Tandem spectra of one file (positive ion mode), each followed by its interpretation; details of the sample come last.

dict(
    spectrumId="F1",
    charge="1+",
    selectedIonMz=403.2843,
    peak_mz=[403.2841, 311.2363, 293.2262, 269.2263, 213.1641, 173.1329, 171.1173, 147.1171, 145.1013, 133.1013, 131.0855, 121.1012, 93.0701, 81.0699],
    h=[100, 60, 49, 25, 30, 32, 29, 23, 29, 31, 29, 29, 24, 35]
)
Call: The ion is C25H39O4+. Confidence 1.00. Elutes at 7.2 min.
Assigned peaks: 403.2841: C25H39O4+ (precursor); 311.2363: C22H31O+; 293.2262: C22H29+; 269.2263: C20H29+; 213.1641: C16H21+; 173.1329: C13H17+; 171.1173: C13H15+; 147.1171: C11H15+; 145.1013: C11H13+; 133.1013: C10H13+; 131.0855: C10H11+; 121.1012: C9H13+; 93.0701: C7H9+; 81.0699: C6H9+

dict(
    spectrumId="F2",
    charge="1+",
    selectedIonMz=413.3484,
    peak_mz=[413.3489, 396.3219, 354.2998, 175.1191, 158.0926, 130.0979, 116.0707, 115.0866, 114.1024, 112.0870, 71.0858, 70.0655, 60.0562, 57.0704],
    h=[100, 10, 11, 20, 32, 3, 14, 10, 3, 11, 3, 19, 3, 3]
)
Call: [M+H]+, C22H44N4O3, CCCCCCCCCCCCCCCC(=O)NC(CCCN=C(N)N)C(=O)O, C16:0 N-Acyl Arginine [level 2] Branching and double-bond position are not determined by this spectrum. Elutes at 6.1 min.
Assigned peaks: 413.3489: C22H45N4O3+ (precursor); 396.3219: C22H42N3O3+; 354.2998: C21H40NO3+; 175.1191: C6H15N4O2+; 158.0926: C6H12N3O2+; 130.0979: C5H12N3O+; 116.0707: C5H10NO2+; 115.0866: C5H11N2O+; 114.1024: C5H12N3+; 112.0870: C5H10N3+; 71.0858: C5H11+; 70.0655: C4H8N+; 57.0704: C4H9+

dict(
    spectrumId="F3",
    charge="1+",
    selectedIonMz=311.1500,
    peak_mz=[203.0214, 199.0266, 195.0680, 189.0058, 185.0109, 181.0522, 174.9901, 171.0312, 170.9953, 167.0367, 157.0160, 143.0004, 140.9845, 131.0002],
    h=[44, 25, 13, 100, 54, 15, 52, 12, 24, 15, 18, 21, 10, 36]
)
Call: No annotation. Elutes at 7.7 min.

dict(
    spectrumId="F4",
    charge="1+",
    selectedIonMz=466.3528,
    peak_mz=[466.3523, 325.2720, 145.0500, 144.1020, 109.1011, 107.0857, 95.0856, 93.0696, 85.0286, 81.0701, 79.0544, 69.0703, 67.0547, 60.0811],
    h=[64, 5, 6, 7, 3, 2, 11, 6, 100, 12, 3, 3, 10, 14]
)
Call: [M+H]+ of CAR 20:3;O, C27H47NO5 (rule-based lipid annotation). Elutes at 6.1 min.
Assigned peaks: 466.3523: C27H48NO5+ (precursor); 145.0500: C6H9O4+; 144.1020: C7H14NO2+; 95.0856: C7H11+; 93.0696: C7H9+; 85.0286: C4H5O2+; 81.0701: C6H9+; 67.0547: C5H7+; 60.0811: C3H10N+

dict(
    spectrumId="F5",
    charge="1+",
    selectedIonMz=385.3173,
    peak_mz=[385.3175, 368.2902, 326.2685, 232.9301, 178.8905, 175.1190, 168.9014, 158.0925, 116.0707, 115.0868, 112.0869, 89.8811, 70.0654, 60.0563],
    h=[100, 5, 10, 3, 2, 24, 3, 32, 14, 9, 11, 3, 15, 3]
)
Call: [M+H]+, C20H40N4O3, CCCCCCCCCCCCCC(=O)NC(CCCN=C(N)N)C(=O)O, C14:0 N-Acyl Arginine [level 2] Branching and double-bond position are not determined by this spectrum. Elutes at 5.5 min.
Assigned peaks: 385.3175: C20H41N4O3+ (precursor); 368.2902: C20H38N3O3+; 326.2685: C19H36NO3+; 175.1190: C6H15N4O2+; 158.0925: C6H12N3O2+; 116.0707: C5H10NO2+; 115.0868: C5H11N2O+; 112.0869: C5H10N3+; 70.0654: C4H8N+

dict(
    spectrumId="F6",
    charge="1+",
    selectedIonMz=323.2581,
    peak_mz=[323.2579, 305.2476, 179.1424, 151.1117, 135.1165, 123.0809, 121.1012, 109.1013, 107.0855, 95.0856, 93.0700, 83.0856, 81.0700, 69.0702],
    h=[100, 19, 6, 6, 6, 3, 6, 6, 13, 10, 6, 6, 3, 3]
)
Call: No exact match. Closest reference: FA 18:1;O2 ([M+H-H2O]+ 297.2424), shifted by +26.0157 (+C2H2). That gives C20H35O3+. The scaffold is a hypothesis. Elutes at 7.9 min.
Assigned peaks: 323.2579: C20H35O3+ (precursor); 305.2476: C20H33O2+; 179.1424: C12H19O+; 151.1117: C10H15O+; 135.1165: C10H15+; 123.0809: C8H11O+; 121.1012: C9H13+; 109.1013: C8H13+; 107.0855: C8H11+; 95.0856: C7H11+; 93.0700: C7H9+; 83.0856: C6H11+; 81.0700: C6H9+; 69.0702: C5H9+

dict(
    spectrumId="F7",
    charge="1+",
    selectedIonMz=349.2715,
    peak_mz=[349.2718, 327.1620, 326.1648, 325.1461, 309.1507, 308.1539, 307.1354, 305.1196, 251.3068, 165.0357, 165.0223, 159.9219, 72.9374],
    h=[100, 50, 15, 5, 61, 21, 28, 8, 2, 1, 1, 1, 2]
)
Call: Not annotated. Elutes at 7.7 min.

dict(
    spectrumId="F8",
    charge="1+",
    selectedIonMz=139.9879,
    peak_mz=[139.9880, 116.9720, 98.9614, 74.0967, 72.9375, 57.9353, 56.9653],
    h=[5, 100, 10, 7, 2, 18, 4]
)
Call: Unassigned. Elutes at 7.4 min.

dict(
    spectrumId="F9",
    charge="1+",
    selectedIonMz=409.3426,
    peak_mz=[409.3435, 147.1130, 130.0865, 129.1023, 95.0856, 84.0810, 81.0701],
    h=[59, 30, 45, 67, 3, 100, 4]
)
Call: [M+H]+ of FA 18:2 amide of lysine, C24H44N2O3; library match, given at the level the spectrum supports. (N-acyl amide). Elutes at 5.8 min.
Assigned peaks: 409.3435: C24H45N2O3+ (precursor); 147.1130: C6H15N2O2+; 130.0865: C6H12NO2+; 129.1023: C6H13N2O+; 95.0856: C7H11+; 84.0810: C5H10N+; 81.0701: C6H9+

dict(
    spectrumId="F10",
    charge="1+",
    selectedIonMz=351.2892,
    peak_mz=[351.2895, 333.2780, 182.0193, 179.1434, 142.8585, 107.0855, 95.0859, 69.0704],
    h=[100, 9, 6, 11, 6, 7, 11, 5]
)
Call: The ion is C22H39O3+. Confidence 1.00. Elutes at 8.5 min.
Assigned peaks: 351.2895: C22H39O3+ (precursor); 333.2780: C22H37O2+; 179.1434: C12H19O+; 107.0855: C8H11+; 95.0859: C7H11+; 69.0704: C5H9+

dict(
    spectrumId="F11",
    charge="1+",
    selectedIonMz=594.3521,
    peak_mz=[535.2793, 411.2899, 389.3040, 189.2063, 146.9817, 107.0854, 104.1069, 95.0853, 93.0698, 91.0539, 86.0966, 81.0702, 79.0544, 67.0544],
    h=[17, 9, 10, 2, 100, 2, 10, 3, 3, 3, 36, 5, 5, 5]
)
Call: [M+Na]+ of LPC 22:4, C30H54NO7P. Confidence 0.94. Elutes at 6.4 min.
Assigned peaks: 535.2793: C27H45NaO7P+; 411.2899: C27H39O3+; 146.9817: C2H5NaO4P+; 104.1069: C5H14NO+; 86.0966: C5H12N+; 81.0702: C6H9+; 79.0544: C6H7+; 67.0544: C5H7+

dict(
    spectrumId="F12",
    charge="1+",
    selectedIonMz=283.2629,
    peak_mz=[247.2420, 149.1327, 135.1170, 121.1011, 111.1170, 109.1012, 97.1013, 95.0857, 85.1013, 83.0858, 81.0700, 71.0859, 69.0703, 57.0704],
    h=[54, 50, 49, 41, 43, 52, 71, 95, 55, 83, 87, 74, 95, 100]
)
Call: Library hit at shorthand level: FA 18:1 | C18H34O2 | [M+H]+. (fatty acid). Elutes at 8.3 min.
Assigned peaks: 247.2420: C18H31+; 149.1327: C11H17+; 135.1170: C10H15+; 121.1011: C9H13+; 111.1170: C8H15+; 109.1012: C8H13+; 97.1013: C7H13+; 95.0857: C7H11+; 85.1013: C6H13+; 83.0858: C6H11+; 81.0700: C6H9+; 71.0859: C5H11+; 69.0703: C5H9+; 57.0704: C4H9+

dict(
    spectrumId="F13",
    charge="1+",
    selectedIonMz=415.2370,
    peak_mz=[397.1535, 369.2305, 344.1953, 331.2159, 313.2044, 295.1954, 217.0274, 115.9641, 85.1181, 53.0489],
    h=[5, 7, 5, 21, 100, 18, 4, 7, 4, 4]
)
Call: Unassigned. Elutes at 7.6 min.

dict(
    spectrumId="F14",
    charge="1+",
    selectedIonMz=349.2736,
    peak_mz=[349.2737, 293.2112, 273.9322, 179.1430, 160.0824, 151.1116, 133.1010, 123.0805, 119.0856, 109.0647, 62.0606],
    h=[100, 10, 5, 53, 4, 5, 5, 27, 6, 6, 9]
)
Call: The ion is C22H37O3+. Confidence 0.97. Elutes at 7.0 min.
Assigned peaks: 349.2737: C22H37O3+ (precursor); 293.2112: C18H29O3+; 179.1430: C12H19O+; 151.1116: C10H15O+; 133.1010: C10H13+; 123.0805: C8H11O+; 119.0856: C9H11+; 109.0647: C7H9O+

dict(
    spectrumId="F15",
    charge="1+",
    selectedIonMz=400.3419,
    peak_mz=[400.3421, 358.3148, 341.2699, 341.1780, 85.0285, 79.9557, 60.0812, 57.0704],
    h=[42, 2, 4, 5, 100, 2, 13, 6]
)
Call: [M+H]+ of CAR 16:0, C23H45NO4 (rule-based lipid annotation). Branching and the place of the chain on the backbone are not determined. Elutes at 6.6 min.
Assigned peaks: 400.3421: C23H46NO4+ (precursor); 341.2699: C20H37O4+; 85.0285: C4H5O2+; 60.0812: C3H10N+; 57.0704: C4H9+

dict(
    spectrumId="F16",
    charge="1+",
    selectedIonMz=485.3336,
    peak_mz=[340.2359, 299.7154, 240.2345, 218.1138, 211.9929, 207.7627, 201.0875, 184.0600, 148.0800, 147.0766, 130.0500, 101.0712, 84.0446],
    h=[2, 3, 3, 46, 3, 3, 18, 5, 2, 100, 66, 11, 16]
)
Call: Likely formula C24H44N4O6 ([M+H]+, ion C24H45N4O6+). Class: Carboxylic acids and derivatives. Confidence 0.96. Elutes at 5.7 min.
Assigned peaks: 218.1138: C8H16N3O4+; 201.0875: C8H13N2O4+; 184.0600: C8H10NO4+; 147.0766: C5H11N2O3+; 130.0500: C5H8NO3+; 101.0712: C4H9N2O+; 84.0446: C4H6NO+
Structure candidates for C24H44N4O6 [M+H]+, most likely first: CCCCCCCCCCCCCC(=O)NCC(=O)NC(C)C(=O)NC(CCC(N)=O)C(=O)O: 0.49; something else: 0.51

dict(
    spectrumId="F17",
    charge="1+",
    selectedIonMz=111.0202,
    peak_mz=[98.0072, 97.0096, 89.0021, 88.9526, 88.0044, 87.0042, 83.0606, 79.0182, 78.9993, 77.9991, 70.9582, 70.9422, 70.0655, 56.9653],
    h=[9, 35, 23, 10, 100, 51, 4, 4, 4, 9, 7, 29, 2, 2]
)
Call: Unknown. Elutes at 4.7 min.

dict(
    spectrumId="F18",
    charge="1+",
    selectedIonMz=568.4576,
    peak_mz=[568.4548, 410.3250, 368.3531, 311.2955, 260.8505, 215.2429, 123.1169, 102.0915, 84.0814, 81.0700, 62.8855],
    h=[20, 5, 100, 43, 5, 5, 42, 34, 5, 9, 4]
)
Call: Likely formula C33H61NO6 ([M+H]+, ion C33H62NO6+). Class: Fatty Acyls. Confidence 0.97. Elutes at 7.9 min.
Assigned peaks: 568.4548: C33H62NO6+ (precursor); 368.3531: C23H46NO2+; 311.2955: C20H39O2+; 123.1169: C9H15+; 102.0915: C5H12NO+; 84.0814: C5H10N+; 81.0700: C6H9+
Structure candidates for C33H61NO6 [M+H]+, most likely first: CCCCCCCCCCCCCCCCCC(=O)OCCN1C(C)(C)CC(OC(=O)CCC(=O)O)CC1(C)C (in silico): 0.22; something else: 0.78

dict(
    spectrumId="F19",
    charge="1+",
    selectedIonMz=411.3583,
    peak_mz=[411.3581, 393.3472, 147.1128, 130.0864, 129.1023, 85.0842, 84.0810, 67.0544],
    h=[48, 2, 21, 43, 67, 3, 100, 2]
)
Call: Likely formula C24H46N2O3 ([M+H]+, ion C24H47N2O3+). Class: Carboxylic acids and derivatives. Confidence 1.00. Elutes at 6.2 min.
Assigned peaks: 411.3581: C24H47N2O3+ (precursor); 147.1128: C6H15N2O2+; 130.0864: C6H12NO2+; 129.1023: C6H13N2O+; 84.0810: C5H10N+

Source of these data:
Species: Mus musculus
MS platform: Q Exactive
Preparation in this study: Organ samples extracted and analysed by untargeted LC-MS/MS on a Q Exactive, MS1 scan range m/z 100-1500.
Sex: female
Material: spleen
Title: ABX 3D Mouse Plates 22-28
